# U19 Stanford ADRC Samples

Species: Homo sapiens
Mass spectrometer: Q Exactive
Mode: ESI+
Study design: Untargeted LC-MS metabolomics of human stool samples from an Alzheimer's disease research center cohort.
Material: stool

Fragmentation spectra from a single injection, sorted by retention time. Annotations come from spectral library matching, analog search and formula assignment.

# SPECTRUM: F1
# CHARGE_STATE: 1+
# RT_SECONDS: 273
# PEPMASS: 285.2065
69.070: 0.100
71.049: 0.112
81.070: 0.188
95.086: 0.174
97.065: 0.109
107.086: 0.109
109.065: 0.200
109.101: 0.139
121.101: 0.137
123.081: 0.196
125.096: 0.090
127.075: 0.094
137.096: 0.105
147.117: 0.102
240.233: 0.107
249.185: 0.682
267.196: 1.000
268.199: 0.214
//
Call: C16H29O4+; most likely C16H28O4 as [M+H]+. No structure assigned. Estimated probability 0.76.
Peak assignments: 267.196: C16H27O3+ (loss of H2O); 249.185: C16H25O2+ (loss of 2 H2O); 147.117: C11H15+; 137.096: C9H13O+; 127.075: C7H11O2+; 125.096: C8H13O+; 123.081: C8H11O+; 121.101: C9H13+; 109.101: C8H13+; 109.065: C7H9O+; 107.086: C8H11+; 97.065: C6H9O+; 95.086: C7H11+; 81.070: C6H9+; 71.049: C4H7O+; 69.070: C5H9+

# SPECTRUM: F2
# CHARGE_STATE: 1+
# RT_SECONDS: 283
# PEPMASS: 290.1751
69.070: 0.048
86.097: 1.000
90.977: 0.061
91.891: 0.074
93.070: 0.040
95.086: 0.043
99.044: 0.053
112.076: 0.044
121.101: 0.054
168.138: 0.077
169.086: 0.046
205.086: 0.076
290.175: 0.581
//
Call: Tentative: Tetrahydropiperine (C17H23NO3, [M+H]+), O=C(CCCCc1ccc2c(c1)OCO2)N1CCCCC1, or a close isomer.
Peak assignments: 290.175: C17H24NO3+ precursor; 205.086: C12H13O3+ (loss of C5H11N); 168.138: C10H18NO+; 112.076: C6H10NO+; 86.097: C5H12N+; 69.070: C5H9+

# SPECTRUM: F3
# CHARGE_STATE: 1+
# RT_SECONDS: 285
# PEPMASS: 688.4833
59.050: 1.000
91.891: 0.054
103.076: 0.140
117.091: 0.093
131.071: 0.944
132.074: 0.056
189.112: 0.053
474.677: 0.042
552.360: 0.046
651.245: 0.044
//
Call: C33H70NO13+; most likely C33H66O13 as [M+NH4]+. No structure assigned. Likely class: Organooxygen compounds. Estimated probability 0.94.
Possible structures for C33H66O13 [M+NH4]+ (probability): CC(O)COC(C)COC(C)COC(C)COC(C)COC(C)COC(C)COC(C)COC(C)COC(C)COC(C)C(=O)O (in silico): 0.10; CC(O)COC(C)COC(C)COC(C)COC(C)COC(C)COC(C)COC(C)COC(C)COC(C)COCCC(=O)O: 0.08; not listed: 0.82
Peak assignments: 189.112: C9H17O4+; 131.071: C6H11O3+; 117.091: C6H13O2+; 103.076: C5H11O2+; 59.050: C3H7O+

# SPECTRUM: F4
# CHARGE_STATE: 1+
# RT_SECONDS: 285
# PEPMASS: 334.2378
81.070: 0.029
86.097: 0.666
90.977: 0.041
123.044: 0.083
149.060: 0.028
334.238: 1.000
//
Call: C20H32NO3+; most likely C20H31NO3 as [M+H]+. No structure assigned. Estimated probability 0.93.
Possible structures for C20H31NO3 [M+H]+ (probability): O=C(CCCCCCCCc1ccc(O)c(O)c1)N1CCCCC1 (in silico): 0.22; not listed: 0.78
Peak assignments: 334.238: C20H32NO3+ precursor; 149.060: C9H9O2+; 123.044: C7H7O2+; 86.097: C5H12N+; 81.070: C6H9+

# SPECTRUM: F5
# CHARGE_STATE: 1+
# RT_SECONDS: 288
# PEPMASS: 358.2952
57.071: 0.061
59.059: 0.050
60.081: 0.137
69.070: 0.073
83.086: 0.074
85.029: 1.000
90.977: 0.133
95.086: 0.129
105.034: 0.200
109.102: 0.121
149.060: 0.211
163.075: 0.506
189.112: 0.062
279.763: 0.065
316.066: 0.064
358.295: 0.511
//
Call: Ion formula C20H40NO4+; adduct and structure open. Likely class: Fatty Acyls. Estimated probability 1.00.
Peak assignments: 358.295: C20H40NO4+ precursor; 189.112: C9H17O4+; 163.075: C10H11O2+; 149.060: C9H9O2+; 109.102: C8H13+; 105.034: C7H5O+; 95.086: C7H11+; 85.029: C4H5O2+; 83.086: C6H11+; 69.070: C5H9+; 60.081: C3H10N+; 57.071: C4H9+

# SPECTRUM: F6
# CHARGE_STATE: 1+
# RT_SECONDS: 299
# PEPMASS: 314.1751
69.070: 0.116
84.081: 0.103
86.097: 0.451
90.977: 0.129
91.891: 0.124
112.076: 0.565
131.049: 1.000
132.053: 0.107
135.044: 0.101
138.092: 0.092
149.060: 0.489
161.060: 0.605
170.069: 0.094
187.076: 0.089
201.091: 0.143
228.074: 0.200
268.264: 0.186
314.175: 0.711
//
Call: Ion formula C19H24NO3+; adduct and structure open. Likely class: Benzodioxoles. Estimated probability 1.00.
Peak assignments: 314.175: C19H24NO3+ precursor; 201.091: C13H13O2+; 187.076: C12H11O2+; 161.060: C10H9O2+; 149.060: C9H9O2+; 138.092: C8H12NO+; 135.044: C8H7O2+; 131.049: C9H7O+; 112.076: C6H10NO+; 86.097: C5H12N+; 84.081: C5H10N+; 69.070: C5H9+

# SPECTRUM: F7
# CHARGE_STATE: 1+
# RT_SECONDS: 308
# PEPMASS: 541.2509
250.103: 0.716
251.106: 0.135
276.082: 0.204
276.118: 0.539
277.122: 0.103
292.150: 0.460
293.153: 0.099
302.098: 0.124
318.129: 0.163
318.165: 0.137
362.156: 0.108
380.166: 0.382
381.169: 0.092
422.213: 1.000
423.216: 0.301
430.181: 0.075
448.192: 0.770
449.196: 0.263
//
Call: Ion formula C33H34FN2O4+; adduct and structure open. Likely class: Pyrroles. Estimated probability 1.00.
Peak assignments: 318.165: C22H21FN+; 292.150: C20H19FN+; 276.118: C19H15FN+; 250.103: C17H13FN+

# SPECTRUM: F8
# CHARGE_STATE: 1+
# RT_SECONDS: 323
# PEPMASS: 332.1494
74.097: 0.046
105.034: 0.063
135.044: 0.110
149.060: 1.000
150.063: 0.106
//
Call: Ion formula C18H22NO5+; adduct and structure open. Likely class: Benzene and substituted derivatives. Estimated probability 0.98.
Peak assignments: 149.060: C9H9O2+; 135.044: C8H7O2+; 105.034: C7H5O+

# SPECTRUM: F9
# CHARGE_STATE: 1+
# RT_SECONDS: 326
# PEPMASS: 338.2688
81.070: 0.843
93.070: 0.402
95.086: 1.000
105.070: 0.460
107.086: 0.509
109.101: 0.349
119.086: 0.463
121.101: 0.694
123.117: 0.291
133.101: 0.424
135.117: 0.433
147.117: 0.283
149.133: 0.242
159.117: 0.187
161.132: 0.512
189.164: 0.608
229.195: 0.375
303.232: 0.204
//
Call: Ion formula C20H36NO3+; adduct and structure open. Estimated probability 1.00.
Peak assignments: 303.232: C20H31O2+ (loss of H2O + NH3); 229.195: C17H25+; 189.164: C14H21+; 161.132: C12H17+; 159.117: C12H15+; 149.133: C11H17+; 147.117: C11H15+; 135.117: C10H15+; 133.101: C10H13+; 123.117: C9H15+; 121.101: C9H13+; 119.086: C9H11+; 109.101: C8H13+; 107.086: C8H11+; 105.070: C8H9+; 95.086: C7H11+; 93.070: C7H9+; 81.070: C6H9+

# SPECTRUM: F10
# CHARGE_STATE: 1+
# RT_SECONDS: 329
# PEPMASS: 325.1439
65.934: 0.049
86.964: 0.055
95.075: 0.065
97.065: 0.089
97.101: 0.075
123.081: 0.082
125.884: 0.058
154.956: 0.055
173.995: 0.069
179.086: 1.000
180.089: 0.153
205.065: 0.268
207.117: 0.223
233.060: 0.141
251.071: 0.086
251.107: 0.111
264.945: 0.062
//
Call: Ion formula C20H21O4+; adduct and structure open. Estimated probability 1.00.
Peak assignments: 251.107: C17H15O2+ (loss of C3H6O2); 251.071: C16H11O3+ (loss of C4H10O); 207.117: C16H15+; 205.065: C15H9O+; 179.086: C14H11+; 123.081: C8H11O+; 97.101: C7H13+; 97.065: C6H9O+

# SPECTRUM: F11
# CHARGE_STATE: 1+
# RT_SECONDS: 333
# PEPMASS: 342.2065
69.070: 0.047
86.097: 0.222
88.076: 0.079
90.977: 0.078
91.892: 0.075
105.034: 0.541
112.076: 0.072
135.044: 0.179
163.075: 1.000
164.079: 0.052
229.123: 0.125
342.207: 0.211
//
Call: Ion formula C21H28NO3+; adduct and structure open. Likely class: Benzodioxoles. Estimated probability 1.00.
Peak assignments: 342.207: C21H28NO3+ precursor; 229.123: C15H17O2+; 163.075: C10H11O2+; 135.044: C8H7O2+; 112.076: C6H10NO+; 105.034: C7H5O+; 88.076: C4H10NO+; 86.097: C5H12N+; 69.070: C5H9+

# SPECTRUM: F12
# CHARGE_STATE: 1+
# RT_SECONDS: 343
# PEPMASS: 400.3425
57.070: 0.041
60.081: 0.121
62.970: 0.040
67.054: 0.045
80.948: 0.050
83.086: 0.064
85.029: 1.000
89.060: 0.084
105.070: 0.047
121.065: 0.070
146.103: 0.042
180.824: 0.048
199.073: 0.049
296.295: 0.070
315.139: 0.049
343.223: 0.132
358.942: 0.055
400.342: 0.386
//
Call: Ion formula C23H46NO4+; adduct and structure open. Likely class: Fatty Acyls. Estimated probability 1.00.
Peak assignments: 400.342: C23H46NO4+ precursor; 296.295: C19H38NO+; 121.065: C8H9O+; 105.070: C8H9+; 85.029: C4H5O2+; 83.086: C6H11+; 67.054: C5H7+; 60.081: C3H10N+; 57.070: C4H9+

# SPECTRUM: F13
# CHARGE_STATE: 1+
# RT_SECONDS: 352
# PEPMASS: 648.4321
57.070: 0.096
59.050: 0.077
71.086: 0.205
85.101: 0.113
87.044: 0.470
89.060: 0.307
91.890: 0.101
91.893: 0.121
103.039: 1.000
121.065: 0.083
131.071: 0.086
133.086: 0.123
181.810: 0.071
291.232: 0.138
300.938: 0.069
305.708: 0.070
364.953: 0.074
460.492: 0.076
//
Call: C33H62NO11+; most likely C33H58O11 as [M+NH4]+. No structure assigned. Estimated probability 0.93.
Possible structures for C33H58O11 [M+NH4]+ (probability): CCCCCCCCCc1ccc(OCCOCCOCCOCCOCCOCCOCCOCCOCC(=O)O)cc1 (in silico): 0.11; CCC(C)CCC(CC)c1ccc(OCCOCCOCCOCCOCCOCCOCCOCCOCC(=O)O)cc1: 0.05; not listed: 0.84
Peak assignments: 291.232: C19H31O2+; 133.086: C6H13O3+; 131.071: C6H11O3+; 121.065: C8H9O+; 103.039: C4H7O3+; 89.060: C4H9O2+; 87.044: C4H7O2+; 85.101: C6H13+; 71.086: C5H11+; 59.050: C3H7O+; 57.070: C4H9+

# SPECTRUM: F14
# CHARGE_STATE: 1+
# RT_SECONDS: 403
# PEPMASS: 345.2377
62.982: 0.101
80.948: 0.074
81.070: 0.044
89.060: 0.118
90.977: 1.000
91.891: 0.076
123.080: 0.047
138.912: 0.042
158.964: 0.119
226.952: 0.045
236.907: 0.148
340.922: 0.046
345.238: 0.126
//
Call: Unassigned.

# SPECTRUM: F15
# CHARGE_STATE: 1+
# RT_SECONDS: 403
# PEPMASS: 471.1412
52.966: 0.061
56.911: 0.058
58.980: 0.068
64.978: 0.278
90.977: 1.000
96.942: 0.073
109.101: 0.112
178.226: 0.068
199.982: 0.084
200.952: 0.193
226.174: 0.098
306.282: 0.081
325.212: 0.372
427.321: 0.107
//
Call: No confident match or formula.

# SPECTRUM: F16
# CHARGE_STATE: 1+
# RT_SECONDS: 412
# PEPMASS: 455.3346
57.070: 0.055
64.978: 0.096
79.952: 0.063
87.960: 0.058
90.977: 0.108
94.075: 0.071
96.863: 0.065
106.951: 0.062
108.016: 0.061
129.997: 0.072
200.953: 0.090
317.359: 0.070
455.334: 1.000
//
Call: Unassigned.

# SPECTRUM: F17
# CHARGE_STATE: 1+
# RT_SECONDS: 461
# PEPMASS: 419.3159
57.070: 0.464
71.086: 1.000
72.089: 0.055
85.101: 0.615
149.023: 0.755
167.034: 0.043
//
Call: Formula only (level 4): ion C26H43O4+; adduct uncertain.
Peak assignments: 167.034: C8H7O4+; 149.023: C8H5O3+; 85.101: C6H13+; 71.086: C5H11+; 57.070: C4H9+

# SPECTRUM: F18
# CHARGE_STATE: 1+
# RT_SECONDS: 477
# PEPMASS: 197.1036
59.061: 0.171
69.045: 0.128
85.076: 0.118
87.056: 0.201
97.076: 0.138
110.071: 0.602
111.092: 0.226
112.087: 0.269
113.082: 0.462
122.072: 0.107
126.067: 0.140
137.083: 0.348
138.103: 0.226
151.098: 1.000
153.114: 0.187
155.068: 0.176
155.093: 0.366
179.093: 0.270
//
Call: Ion formula probably C8H13N4O2+. Estimated probability 0.78.
Peak assignments: 179.093: C8H11N4O+ (loss of H2O); 155.093: C6H11N4O+ (loss of C2H2O); 153.114: C7H13N4+ (loss of CO2); 151.098: C7H11N4+ (loss of CH2O2); 138.103: C7H12N3+ (loss of CHNO2); 137.083: C6H9N4+ (loss of C2H4O2); 126.067: C5H8N3O+ (loss of C3H5NO); 122.072: C6H8N3+ (loss of C2H5NO2); 113.082: C4H9N4+ (loss of C4H4O2); 112.087: C5H10N3+ (loss of C3H3NO2); 111.092: C6H11N2+ (loss of C2H2N2O2); 110.071: C5H8N3+ (loss of C3H5NO2); 97.076: C5H9N2+; 87.056: C3H7N2O+; 85.076: C4H9N2+; 69.045: C3H5N2+; 59.061: C2H7N2+
